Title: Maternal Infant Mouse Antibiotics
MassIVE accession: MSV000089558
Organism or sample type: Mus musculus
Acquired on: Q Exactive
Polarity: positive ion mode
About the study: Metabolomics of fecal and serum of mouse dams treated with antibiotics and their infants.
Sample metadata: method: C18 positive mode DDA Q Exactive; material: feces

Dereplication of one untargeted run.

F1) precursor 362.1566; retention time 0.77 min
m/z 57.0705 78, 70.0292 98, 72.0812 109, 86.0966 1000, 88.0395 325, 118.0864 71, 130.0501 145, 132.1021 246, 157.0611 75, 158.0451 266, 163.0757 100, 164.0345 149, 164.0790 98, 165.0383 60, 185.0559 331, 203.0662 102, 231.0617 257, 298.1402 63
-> C14H24N3O8+; most likely C14H23N3O8 as [M+H]+. No structure assigned. (p = 0.99).
Fragment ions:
57.0705 = C4H9+
70.0292 = C3H4NO+
72.0812 = C4H10N+
86.0966 = C5H12N+
88.0395 = C3H6NO2+
118.0864 = C5H12NO2+
130.0501 = C5H8NO3+
132.1021 = C6H14NO2+
157.0611 = C6H9N2O3+
158.0451 = C6H8NO4+
163.0757 = C10H11O2+
164.0345 = C8H6NO3+
185.0559 = C7H9N2O4+
203.0662 = C7H11N2O5+
231.0617 = C8H11N2O6+
298.1402 = C13H20N3O5+ loss of CH2O2 + H2O
Structure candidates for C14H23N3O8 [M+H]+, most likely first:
0.10 Asp-Asp-Ile, CCC(C)C(NC(=O)C(CC(=O)O)NC(=O)C(N)CC(=O)O)C(=O)O
0.08 Asp-Asp-Leu, CC(C)CC(NC(=O)C(CC(=O)O)NC(=O)C(N)CC(=O)O)C(=O)O
0.82 something else

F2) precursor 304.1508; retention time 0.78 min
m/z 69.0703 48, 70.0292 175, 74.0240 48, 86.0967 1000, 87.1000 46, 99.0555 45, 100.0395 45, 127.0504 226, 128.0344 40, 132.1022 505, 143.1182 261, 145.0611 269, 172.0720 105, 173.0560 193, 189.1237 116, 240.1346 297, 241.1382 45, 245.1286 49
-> C12H22N3O6+; most likely C12H21N3O6 as [M+H]+. No structure assigned. Likely class: Polypeptides. (p = 0.98).
Fragment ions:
69.0703 = C5H9+
70.0292 = C3H4NO+
74.0240 = C2H4NO2+
86.0967 = C5H12N+
99.0555 = C4H7N2O+
100.0395 = C4H6NO2+
127.0504 = C5H7N2O2+
132.1022 = C6H14NO2+
143.1182 = C7H15N2O+
145.0611 = C5H9N2O3+
172.0720 = C6H10N3O3+
173.0560 = C6H9N2O4+
189.1237 = C8H17N2O3+
240.1346 = C11H18N3O3+ loss of CH2O2 + H2O
Structure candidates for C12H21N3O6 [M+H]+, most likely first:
0.16 Asp-Gly-Leu, CC(C)CC(NC(=O)CNC(=O)C(N)CC(=O)O)C(=O)O
0.09 Asp-Gly-Ile, CCC(C)C(NC(=O)CNC(=O)C(N)CC(=O)O)C(=O)O
0.75 something else

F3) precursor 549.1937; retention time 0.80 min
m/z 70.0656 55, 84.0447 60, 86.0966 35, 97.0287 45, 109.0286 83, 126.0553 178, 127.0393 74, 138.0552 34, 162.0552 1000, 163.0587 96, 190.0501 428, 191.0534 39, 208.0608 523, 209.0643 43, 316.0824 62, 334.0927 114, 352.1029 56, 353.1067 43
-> C22H33N2O14+; most likely C22H29NO14 as [M+NH4]+. No structure assigned. (p = 0.98).
Fragment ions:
70.0656 = C4H8N+
84.0447 = C4H6NO+
97.0287 = C5H5O2+
109.0286 = C6H5O2+
126.0553 = C6H8NO2+
127.0393 = C6H7O3+
162.0552 = C9H8NO2+
190.0501 = C10H8NO3+
208.0608 = C10H10NO4+
352.1029 = C16H18NO8+

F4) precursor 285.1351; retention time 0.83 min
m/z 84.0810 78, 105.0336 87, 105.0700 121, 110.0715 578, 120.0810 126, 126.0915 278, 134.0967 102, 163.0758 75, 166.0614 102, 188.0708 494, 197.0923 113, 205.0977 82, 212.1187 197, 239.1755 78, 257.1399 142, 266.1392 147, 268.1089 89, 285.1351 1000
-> C15H17N4O2+; most likely C15H16N4O2 as [M+H]+. No structure assigned. (p = 0.77).
Fragment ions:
84.0810 = C5H10N+
105.0336 = C7H5O+
105.0700 = C8H9+
110.0715 = C5H8N3+
120.0810 = C8H10N+
126.0915 = C7H12NO+
134.0967 = C9H12N+
163.0758 = C10H11O2+
166.0614 = C7H8N3O2+
188.0708 = C11H10NO2+ loss of C4H7N3
205.0977 = C11H13N2O2+ loss of C4H4N2
212.1187 = C13H14N3+ loss of C2H3NO2
257.1399 = C14H17N4O+ loss of CO
268.1089 = C15H14N3O2+ loss of NH3
285.1351 = precursor
Structure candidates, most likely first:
0.45 CYCLO(-HIS-PHE), O=C1NC(Cc2cnc[nH]2)C(=O)NC1Cc1ccccc1 as [M+H]+
0.07 Phe-his, NC(Cc1ccccc1)C(=O)NC(Cc1cnc[nH]1)C(=O)O as [M+H-H2O]+
0.48 something else

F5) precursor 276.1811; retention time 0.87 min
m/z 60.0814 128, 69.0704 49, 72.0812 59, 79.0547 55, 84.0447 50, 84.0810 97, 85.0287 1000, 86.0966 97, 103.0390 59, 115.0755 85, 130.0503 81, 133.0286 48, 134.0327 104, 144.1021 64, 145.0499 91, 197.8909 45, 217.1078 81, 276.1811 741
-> Fragments are those of a acylcarnitine. Mass fits CAR 6:0;O, C13H25NO5, as [M+H]+. The places of the oxygens and of any double bond are not determined.
Fragment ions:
60.0814 = C3H10N+
69.0704 = C5H9+
72.0812 = C4H10N+
79.0547 = C6H7+
84.0447 = C4H6NO+
84.0810 = C5H10N+
85.0287 = C4H5O2+
86.0966 = C5H12N+
103.0390 = C4H7O3+
115.0755 = C6H11O2+
130.0503 = C5H8NO3+
133.0286 = C8H5O2+
144.1021 = C7H14NO2+
145.0499 = C6H9O4+
217.1078 = C10H17O5+ loss of C3H9N
276.1811 = precursor

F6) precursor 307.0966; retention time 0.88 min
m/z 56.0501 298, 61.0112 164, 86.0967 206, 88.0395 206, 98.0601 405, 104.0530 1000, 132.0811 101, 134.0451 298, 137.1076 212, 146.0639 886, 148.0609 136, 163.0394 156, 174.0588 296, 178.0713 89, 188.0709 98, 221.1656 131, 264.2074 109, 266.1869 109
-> C11H19N2O6S+; most likely C11H18N2O6S as [M+H]+. No structure assigned. (p = 0.94).
Fragment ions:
56.0501 = C3H6N+
61.0112 = C2H5S+
86.0967 = C5H12N+
88.0395 = C3H6NO2+
98.0601 = C5H8NO+
104.0530 = C4H10NS+
132.0811 = C9H10N+
134.0451 = C4H8NO4+
137.1076 = C8H13N2+
146.0639 = C6H12NOS+
148.0609 = C5H10NO4+
163.0394 = C9H7O3+
174.0588 = C7H12NO2S+
178.0713 = C6H12NO5+
Structure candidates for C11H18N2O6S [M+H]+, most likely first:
0.23 CSCCC(NC(C)=O)C(=O)NC(CC(=O)O)C(=O)O (in silico)
0.77 something else

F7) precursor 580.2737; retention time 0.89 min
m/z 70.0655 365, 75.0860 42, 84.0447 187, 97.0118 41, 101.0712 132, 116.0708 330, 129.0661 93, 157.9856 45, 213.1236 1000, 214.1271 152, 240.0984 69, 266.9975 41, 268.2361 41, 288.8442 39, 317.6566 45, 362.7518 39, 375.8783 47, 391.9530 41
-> C25H38N7O9+; most likely C25H37N7O9 as [M+H]+. No structure assigned. (p = 0.95).
Fragment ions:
70.0655 = C4H8N+
84.0447 = C4H6NO+
101.0712 = C4H9N2O+
116.0708 = C5H10NO2+
129.0661 = C5H9N2O2+
213.1236 = C10H17N2O3+
240.0984 = C10H14N3O4+
Structure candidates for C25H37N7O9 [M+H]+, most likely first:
0.23 NC(=O)CCC(NC(=O)C1CCC(=O)N1)C(=O)NC(CCC(N)=O)C(=O)N1CCCC1C(=O)N1CCCC1C(=O)O (in silico)
0.77 something else

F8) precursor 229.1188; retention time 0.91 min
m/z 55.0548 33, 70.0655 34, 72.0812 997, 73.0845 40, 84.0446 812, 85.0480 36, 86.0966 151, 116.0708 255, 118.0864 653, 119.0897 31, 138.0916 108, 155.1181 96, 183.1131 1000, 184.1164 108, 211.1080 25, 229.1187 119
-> Composition C10H17N2O4+; not identified further. (p = 1.00).
Fragment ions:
72.0812 = C4H10N+
84.0446 = C4H6NO+
86.0966 = C5H12N+
116.0708 = C5H10NO2+
118.0864 = C5H12NO2+
138.0916 = C8H12NO+ loss of C2H5NO3
155.1181 = C8H15N2O+ loss of C2H2O3
183.1131 = C9H15N2O2+ loss of CH2O2
229.1187 = precursor

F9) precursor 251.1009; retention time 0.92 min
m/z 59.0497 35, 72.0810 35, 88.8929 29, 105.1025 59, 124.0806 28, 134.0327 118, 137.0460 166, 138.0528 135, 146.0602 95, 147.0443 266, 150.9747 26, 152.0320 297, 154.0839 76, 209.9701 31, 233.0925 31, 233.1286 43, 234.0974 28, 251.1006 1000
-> Composition C10H16N2NaO4+; not identified further. This ion alone may not settle the call. (p = 0.98).
Fragment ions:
59.0497 = C3H7O+
72.0810 = C4H10N+
105.1025 = C4H13N2O+
138.0528 = C5H9NNaO2+
146.0602 = C9H8NO+
147.0443 = C9H7O2+
150.9747 = C3N2NaO4+
152.0320 = C5H7NNaO3+ loss of C5H9NO
154.0839 = C6H13NNaO2+ loss of C4H3NO2
251.1006 = precursor

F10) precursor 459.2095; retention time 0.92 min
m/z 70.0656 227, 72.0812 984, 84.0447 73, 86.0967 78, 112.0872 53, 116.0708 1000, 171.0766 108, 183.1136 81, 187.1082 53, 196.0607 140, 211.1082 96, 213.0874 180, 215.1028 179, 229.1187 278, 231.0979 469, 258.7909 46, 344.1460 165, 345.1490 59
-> C19H31N4O9+; most likely C19H30N4O9 as [M+H]+. No structure assigned. (p = 0.95).
Fragment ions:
70.0656 = C4H8N+
72.0812 = C4H10N+
84.0447 = C4H6NO+
86.0967 = C5H12N+
112.0872 = C5H10N3+
116.0708 = C5H10NO2+
171.0766 = C7H11N2O3+
183.1136 = C9H15N2O2+
187.1082 = C8H15N2O3+
196.0607 = C9H10NO4+
211.1082 = C10H15N2O3+
213.0874 = C9H13N2O4+
215.1028 = C9H15N2O4+
229.1187 = C10H17N2O4+
231.0979 = C9H15N2O5+
344.1460 = C14H22N3O7+
Structure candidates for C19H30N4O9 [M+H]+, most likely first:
0.22 CC(C)C(N)C(=O)NC(CCC(=O)O)C(=O)NC(CC(=O)O)C(=O)N1CCCC1C(=O)O (in silico)
0.78 something else

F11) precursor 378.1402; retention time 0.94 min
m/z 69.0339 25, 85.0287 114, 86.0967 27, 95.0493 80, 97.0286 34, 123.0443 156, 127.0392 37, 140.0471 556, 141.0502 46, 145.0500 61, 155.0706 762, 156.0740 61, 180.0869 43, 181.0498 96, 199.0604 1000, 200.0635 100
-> [M+NH4]+ of C15H20O10: Glucosyringic acid, COc1cc(C(=O)O)cc(OC)c1OC1OC(CO)C(O)C(O)C1O, or an isomer much like it. Likely class: Tannins. (p = 0.94).
Fragment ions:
85.0287 = C4H5O2+
95.0493 = C6H7O+
123.0443 = C7H7O2+
140.0471 = C7H8O3+•
145.0500 = C6H9O4+
155.0706 = C8H11O3+
180.0869 = C6H14NO5+
181.0498 = C9H9O4+
199.0604 = C9H11O5+
Structure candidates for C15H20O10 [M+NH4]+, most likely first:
0.40 Glucosyringic acid, COc1cc(C(=O)O)cc(OC)c1OC1OC(CO)C(O)C(O)C1O
0.12 Benzoic acid + 1O, 2MeO, O-Hex, COc1cc(C(=O)OC2OC(CO)C(O)C(O)C2O)cc(OC)c1O
0.48 something else

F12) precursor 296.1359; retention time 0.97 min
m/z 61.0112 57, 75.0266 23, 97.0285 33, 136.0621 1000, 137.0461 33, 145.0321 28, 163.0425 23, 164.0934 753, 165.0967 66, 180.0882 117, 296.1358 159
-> C12H18N5O4+; most likely C12H17N5O4 as [M+H]+. No structure assigned. (p = 0.92).
Fragment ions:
136.0621 = C5H6N5+
164.0934 = C7H10N5+
180.0882 = C7H10N5O+
296.1358 = precursor
Structure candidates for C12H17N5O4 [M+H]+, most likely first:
0.37 n6-ethyladenosine, CCNc1ncnc2c1ncn2C1OC(CO)C(O)C1O
0.63 something else

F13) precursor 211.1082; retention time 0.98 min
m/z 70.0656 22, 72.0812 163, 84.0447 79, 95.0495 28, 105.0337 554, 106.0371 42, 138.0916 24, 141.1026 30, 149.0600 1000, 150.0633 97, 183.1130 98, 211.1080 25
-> Composition C10H15N2O3+; not identified further. This ion alone may not settle the call. (p = 0.98).
Fragment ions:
72.0812 = C4H10N+
84.0447 = C4H6NO+
105.0337 = C7H5O+
149.0600 = C9H9O2+ loss of CH6N2O
183.1130 = C9H15N2O2+ loss of CO
211.1080 = precursor

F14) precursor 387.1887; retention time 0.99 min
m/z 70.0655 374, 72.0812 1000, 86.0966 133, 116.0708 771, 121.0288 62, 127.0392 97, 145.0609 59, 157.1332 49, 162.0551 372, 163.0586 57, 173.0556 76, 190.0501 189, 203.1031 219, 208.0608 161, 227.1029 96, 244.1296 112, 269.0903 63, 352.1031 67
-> C16H27N4O7+; most likely C16H26N4O7 as [M+H]+. No structure assigned. (p = 0.98).
Fragment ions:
70.0655 = C4H8N+
72.0812 = C4H10N+
86.0966 = C5H12N+
116.0708 = C5H10NO2+
121.0288 = C7H5O2+
127.0392 = C6H7O3+
145.0609 = C5H9N2O3+
157.1332 = C8H17N2O+
162.0551 = C9H8NO2+
173.0556 = C6H9N2O4+
190.0501 = C10H8NO3+
203.1031 = C8H15N2O4+
208.0608 = C10H10NO4+
227.1029 = C10H15N2O4+
244.1296 = C10H18N3O4+

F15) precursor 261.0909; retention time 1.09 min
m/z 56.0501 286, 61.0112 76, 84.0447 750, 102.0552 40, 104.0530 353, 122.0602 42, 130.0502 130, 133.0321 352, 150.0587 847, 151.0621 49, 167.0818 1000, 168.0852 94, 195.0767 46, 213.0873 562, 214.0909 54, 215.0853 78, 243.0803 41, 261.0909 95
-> Level 2: PyroGlu-Met | C10H16N2O4S | [M+H]+ | C1CC(C(=O)NC(CCSC)C(=O)O)NC1=O.
Fragment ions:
84.0447 = C4H6NO+ (piece *C1CCC(=O)N1)
102.0552 = C4H8NO2+
104.0530 = C4H10NS+
122.0602 = C7H8NO+
130.0502 = C5H8NO3+
133.0321 = C5H9O2S+ (piece *C(CCSC)C(=O)O)
150.0587 = C5H12NO2S+ (piece *NC(CCSC)C(=O)O)
167.0818 = C8H11N2O2+ loss of C2H6O2S
195.0767 = C9H11N2O3+ loss of CH6OS
213.0873 = C9H13N2O4+ loss of CH4S
215.0853 = C9H15N2O2S+ loss of CH2O2
243.0803 = C10H15N2O3S+ loss of H2O
261.0909 = precursor

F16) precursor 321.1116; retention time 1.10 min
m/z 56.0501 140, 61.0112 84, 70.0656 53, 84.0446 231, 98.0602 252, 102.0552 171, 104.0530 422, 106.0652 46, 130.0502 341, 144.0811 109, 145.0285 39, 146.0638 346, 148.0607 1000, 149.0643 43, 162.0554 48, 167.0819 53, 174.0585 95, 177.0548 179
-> C12H21N2O6S+; most likely C12H20N2O6S as [M+H]+. No structure assigned. (p = 0.97).
Fragment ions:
56.0501 = C3H6N+
61.0112 = C2H5S+
70.0656 = C4H8N+
84.0446 = C4H6NO+
98.0602 = C5H8NO+
102.0552 = C4H8NO2+
104.0530 = C4H10NS+
106.0652 = C7H8N+
130.0502 = C5H8NO3+
144.0811 = C10H10N+
146.0638 = C6H12NOS+
148.0607 = C5H10NO4+
162.0554 = C9H8NO2+
167.0819 = C8H11N2O2+
174.0585 = C7H12NO2S+
177.0548 = C10H9O3+
Structure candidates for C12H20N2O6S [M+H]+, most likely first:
0.23 CSCCC(NC(C)=O)C(=O)NC(CCC(=O)O)C(=O)O (in silico)
0.77 something else

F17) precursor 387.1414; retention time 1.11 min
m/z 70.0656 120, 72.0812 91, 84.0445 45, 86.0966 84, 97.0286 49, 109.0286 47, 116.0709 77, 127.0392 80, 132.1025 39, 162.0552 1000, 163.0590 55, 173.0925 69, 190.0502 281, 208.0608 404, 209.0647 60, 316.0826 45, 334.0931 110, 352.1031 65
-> C16H23N2O9+; most likely C16H19NO9 as [M+NH4]+. No structure assigned. (p = 0.97).
Fragment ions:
70.0656 = C4H8N+
72.0812 = C4H10N+
84.0445 = C4H6NO+
86.0966 = C5H12N+
97.0286 = C5H5O2+
109.0286 = C6H5O2+
116.0709 = C5H10NO2+
127.0392 = C6H7O3+
162.0552 = C9H8NO2+
173.0925 = C7H13N2O3+
190.0502 = C10H8NO3+
208.0608 = C10H10NO4+
316.0826 = C16H14NO6+ loss of H9NO3
334.0931 = C16H16NO7+ loss of 2 H2O + NH3
352.1031 = C16H18NO8+ loss of H2O + NH3

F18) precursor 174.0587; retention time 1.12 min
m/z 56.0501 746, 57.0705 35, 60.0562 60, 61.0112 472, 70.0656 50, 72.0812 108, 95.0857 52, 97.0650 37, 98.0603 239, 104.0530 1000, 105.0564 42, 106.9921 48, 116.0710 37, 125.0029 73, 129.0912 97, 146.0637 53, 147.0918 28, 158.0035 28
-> Composition C7H12NO2S+; not identified further. (p = 1.00).
Fragment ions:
56.0501 = C3H6N+
61.0112 = C2H5S+
70.0656 = C4H8N+
72.0812 = C4H10N+
95.0857 = C7H11+ loss of HNO2S
98.0603 = C5H8NO+ loss of C2H4OS
104.0530 = C4H10NS+ loss of C3H2O2
146.0637 = C6H12NOS+ loss of CO

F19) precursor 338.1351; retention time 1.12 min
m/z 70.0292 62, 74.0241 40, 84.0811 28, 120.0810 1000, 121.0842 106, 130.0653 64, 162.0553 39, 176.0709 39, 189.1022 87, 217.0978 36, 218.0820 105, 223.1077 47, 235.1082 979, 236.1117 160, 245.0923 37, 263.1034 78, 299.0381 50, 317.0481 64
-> C15H20N3O6+; most likely C15H19N3O6 as [M+H]+. No structure assigned. (p = 0.98).
Fragment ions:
70.0292 = C3H4NO+
120.0810 = C8H10N+
130.0653 = C9H8N+
189.1022 = C11H13N2O+
218.0820 = C12H12NO3+
223.1077 = C11H15N2O3+
235.1082 = C12H15N2O3+
263.1034 = C13H15N2O4+ loss of C2H5NO2
Structure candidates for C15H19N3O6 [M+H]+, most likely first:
0.47 Asp-Phe-Gly, NC(CC(=O)O)C(=O)NC(Cc1ccccc1)C(=O)NCC(=O)O
0.03 NC(CC(=O)NC(Cc1ccccc1)C(=O)NCC(=O)O)C(=O)O (in silico)
0.50 something else

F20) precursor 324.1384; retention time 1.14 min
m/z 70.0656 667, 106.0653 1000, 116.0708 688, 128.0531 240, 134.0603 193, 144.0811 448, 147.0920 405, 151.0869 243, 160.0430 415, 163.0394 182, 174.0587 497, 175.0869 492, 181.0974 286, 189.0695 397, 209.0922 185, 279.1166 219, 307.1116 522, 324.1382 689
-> Tentative composition C15H22N3O3S+. (p = 0.88).
Fragment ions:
70.0656 = C4H8N+
106.0653 = C7H8N+
116.0708 = C5H10NO2+
128.0531 = C6H10NS+
134.0603 = C8H8NO+
144.0811 = C10H10N+
147.0920 = C9H11N2+
151.0869 = C8H11N2O+
160.0430 = C6H10NO2S+
163.0394 = C9H7O3+
174.0587 = C7H12NO2S+
175.0869 = C10H11N2O+
181.0974 = C9H13N2O2+
189.0695 = C7H13N2O2S+
209.0922 = C10H13N2O3+
279.1166 = C14H19N2O2S+ loss of CH3NO
307.1116 = C15H19N2O3S+ loss of NH3
324.1382 = precursor

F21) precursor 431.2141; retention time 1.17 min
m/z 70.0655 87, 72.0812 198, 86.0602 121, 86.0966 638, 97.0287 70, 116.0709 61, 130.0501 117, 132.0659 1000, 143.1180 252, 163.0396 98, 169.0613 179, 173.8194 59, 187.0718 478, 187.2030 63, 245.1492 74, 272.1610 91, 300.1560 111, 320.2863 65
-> C18H31N4O8+; most likely C18H30N4O8 as [M+H]+. No structure assigned. Likely class: Carboxylic acids and derivatives. (p = 0.93).
Fragment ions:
70.0655 = C4H8N+
72.0812 = C4H10N+
86.0602 = C4H8NO+
86.0966 = C5H12N+
97.0287 = C5H5O2+
116.0709 = C5H10NO2+
130.0501 = C5H8NO3+
132.0659 = C5H10NO3+
143.1180 = C7H15N2O+
163.0396 = C9H7O3+
169.0613 = C7H9N2O3+
187.0718 = C7H11N2O4+
245.1492 = C11H21N2O4+
272.1610 = C12H22N3O4+
300.1560 = C13H22N3O5+

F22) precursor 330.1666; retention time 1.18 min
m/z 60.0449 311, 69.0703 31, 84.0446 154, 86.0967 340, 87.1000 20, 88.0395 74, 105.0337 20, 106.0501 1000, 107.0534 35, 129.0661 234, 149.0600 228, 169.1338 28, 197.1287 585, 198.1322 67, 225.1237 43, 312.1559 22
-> Composition C14H24N3O6+; not identified further. (p = 1.00).
Fragment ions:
60.0449 = C2H6NO+
84.0446 = C4H6NO+
86.0967 = C5H12N+
88.0395 = C3H6NO2+
106.0501 = C3H8NO3+
129.0661 = C5H9N2O2+
149.0600 = C9H9O2+
197.1287 = C10H17N2O2+
225.1237 = C11H17N2O3+
Structure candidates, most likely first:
0.12 Glu-Leu-Ser, CC(C)CC(NC(=O)C(N)CCC(=O)O)C(=O)NC(CO)C(=O)O as [M+H-H2O]+
0.07 CC(C)CC(NC(=O)C1CCC(=O)N1)C(=O)NC(CO)C(=O)O as [M+H]+ (in silico)
0.04 Glu-Ile-Ser, CCC(C)C(NC(=O)C(N)CCC(=O)O)C(=O)NC(CO)C(=O)O as [M+H-H2O]+
0.77 something else

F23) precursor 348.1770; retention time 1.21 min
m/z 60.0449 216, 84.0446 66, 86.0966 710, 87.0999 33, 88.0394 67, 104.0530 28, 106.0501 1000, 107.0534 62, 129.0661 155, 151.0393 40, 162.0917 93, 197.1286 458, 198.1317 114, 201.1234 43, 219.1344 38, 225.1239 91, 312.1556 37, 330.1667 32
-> C14H26N3O7+; most likely C14H25N3O7 as [M+H]+. No structure assigned. (p = 0.93).
Fragment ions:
60.0449 = C2H6NO+
84.0446 = C4H6NO+
86.0966 = C5H12N+
88.0394 = C3H6NO2+
106.0501 = C3H8NO3+
129.0661 = C5H9N2O2+
151.0393 = C8H7O3+
162.0917 = C10H12NO+
197.1286 = C10H17N2O2+
201.1234 = C9H17N2O3+
225.1239 = C11H17N2O3+
Structure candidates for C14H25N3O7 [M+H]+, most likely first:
0.04 Glu-Leu-Ser, CC(C)CC(NC(=O)C(N)CCC(=O)O)C(=O)NC(CO)C(=O)O
0.04 Leu-Glu-Ser, CC(C)CC(N)C(=O)NC(CCC(=O)O)C(=O)NC(CO)C(=O)O
0.04 Ile-Glu-Ser, CCC(C)C(N)C(=O)NC(CCC(=O)O)C(=O)NC(CO)C(=O)O
0.88 something else

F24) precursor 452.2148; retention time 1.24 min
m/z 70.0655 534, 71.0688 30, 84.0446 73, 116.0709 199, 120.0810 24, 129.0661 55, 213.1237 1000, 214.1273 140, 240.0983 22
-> Composition C20H30N5O7+; not identified further. (p = 1.00).
Fragment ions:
70.0655 = C4H8N+
84.0446 = C4H6NO+
116.0709 = C5H10NO2+
129.0661 = C5H9N2O2+
213.1237 = C10H17N2O3+

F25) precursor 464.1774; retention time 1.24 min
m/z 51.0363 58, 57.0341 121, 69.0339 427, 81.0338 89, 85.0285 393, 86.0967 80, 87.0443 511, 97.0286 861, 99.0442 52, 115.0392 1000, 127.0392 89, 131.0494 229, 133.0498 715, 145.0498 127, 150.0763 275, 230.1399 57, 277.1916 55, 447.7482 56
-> Composition C19H30NO12+; not identified further. (p = 1.00).
Fragment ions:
57.0341 = C3H5O+
69.0339 = C4H5O+
81.0338 = C5H5O+
85.0285 = C4H5O2+
87.0443 = C4H7O2+
97.0286 = C5H5O2+
99.0442 = C5H7O2+
115.0392 = C5H7O3+
127.0392 = C6H7O3+
131.0494 = C9H7O+
133.0498 = C5H9O4+
145.0498 = C6H9O4+
150.0763 = C5H12NO4+
230.1399 = C11H20NO4+

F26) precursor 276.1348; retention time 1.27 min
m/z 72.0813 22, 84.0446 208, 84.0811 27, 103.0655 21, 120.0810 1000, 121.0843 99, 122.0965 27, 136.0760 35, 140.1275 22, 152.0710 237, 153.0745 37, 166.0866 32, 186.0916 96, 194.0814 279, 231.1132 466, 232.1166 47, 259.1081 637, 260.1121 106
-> Composition C14H18N3O3+; not identified further. (p = 1.00).
Fragment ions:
84.0446 = C4H6NO+
120.0810 = C8H10N+
152.0710 = C8H10NO2+
186.0916 = C12H12NO+ loss of C2H6N2O2
194.0814 = C10H12NO3+ loss of C4H6N2
231.1132 = C13H15N2O2+ loss of CH3NO
259.1081 = C14H15N2O3+ loss of NH3
Structure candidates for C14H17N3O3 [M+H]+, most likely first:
0.30 Cyclo(S-Phe-S-Gln), NC(=O)CCC1NC(=O)C(Cc2ccccc2)NC1=O
0.70 something else

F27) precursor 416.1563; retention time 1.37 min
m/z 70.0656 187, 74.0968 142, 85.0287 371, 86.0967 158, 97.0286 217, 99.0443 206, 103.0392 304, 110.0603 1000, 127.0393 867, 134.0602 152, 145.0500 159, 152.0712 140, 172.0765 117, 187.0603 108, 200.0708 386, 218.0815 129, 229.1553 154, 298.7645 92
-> C18H26NO10+; most likely C18H25NO10 as [M+H]+. No structure assigned. (p = 0.95).
Fragment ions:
70.0656 = C4H8N+
74.0968 = C4H12N+
85.0287 = C4H5O2+
86.0967 = C5H12N+
97.0286 = C5H5O2+
99.0443 = C5H7O2+
103.0392 = C4H7O3+
110.0603 = C6H8NO+
127.0393 = C6H7O3+
134.0602 = C8H8NO+
145.0500 = C6H9O4+
152.0712 = C8H10NO2+
172.0765 = C11H10NO+
187.0603 = C8H11O5+
200.0708 = C12H10NO2+
218.0815 = C12H12NO3+
Structure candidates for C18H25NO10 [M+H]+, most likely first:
0.10 CC(O)(CC(=O)O)CC(=O)OCC1OC(Oc2ccc(N)cc2)C(O)C(O)C1O (in silico)
0.90 something else

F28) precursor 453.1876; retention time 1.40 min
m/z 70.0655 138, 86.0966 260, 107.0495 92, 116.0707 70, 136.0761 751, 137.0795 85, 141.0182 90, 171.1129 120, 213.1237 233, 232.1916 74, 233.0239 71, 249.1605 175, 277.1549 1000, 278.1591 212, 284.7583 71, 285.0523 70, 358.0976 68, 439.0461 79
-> C21H29N2O9+; most likely C21H28N2O9 as [M+H]+. No structure assigned. Likely class: Organooxygen compounds. (p = 0.96).
Fragment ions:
70.0655 = C4H8N+
86.0966 = C5H12N+
107.0495 = C7H7O+
116.0707 = C5H10NO2+
136.0761 = C8H10NO+
141.0182 = C6H5O4+
171.1129 = C8H15N2O2+
213.1237 = C10H17N2O3+
249.1605 = C14H21N2O2+
277.1549 = C15H21N2O3+
Structure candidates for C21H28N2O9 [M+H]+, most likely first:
0.16 CC(C)CC1NC(=O)C(Cc2ccc(OC3OC(C(=O)O)C(O)C(O)C3O)cc2)NC1=O (in silico)
0.05 CCC(C)C1NC(=O)C(Cc2ccc(OC3OC(C(=O)O)C(O)C(O)C3O)cc2)NC1=O (in silico)
0.79 something else

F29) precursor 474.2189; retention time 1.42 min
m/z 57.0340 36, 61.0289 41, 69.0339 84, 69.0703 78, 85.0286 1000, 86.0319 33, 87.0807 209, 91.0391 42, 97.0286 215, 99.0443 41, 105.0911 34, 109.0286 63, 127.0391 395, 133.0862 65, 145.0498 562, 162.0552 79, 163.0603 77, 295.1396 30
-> C18H36NO13+; most likely C18H32O13 as [M+NH4]+. No structure assigned. (p = 0.98).
Fragment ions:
61.0289 = C2H5O2+
69.0339 = C4H5O+
69.0703 = C5H9+
85.0286 = C4H5O2+
87.0807 = C5H11O+
91.0391 = C3H7O3+
97.0286 = C5H5O2+
99.0443 = C5H7O2+
109.0286 = C6H5O2+
127.0391 = C6H7O3+
133.0862 = C6H13O3+
145.0498 = C6H9O4+
162.0552 = C9H8NO2+
163.0603 = C6H11O5+
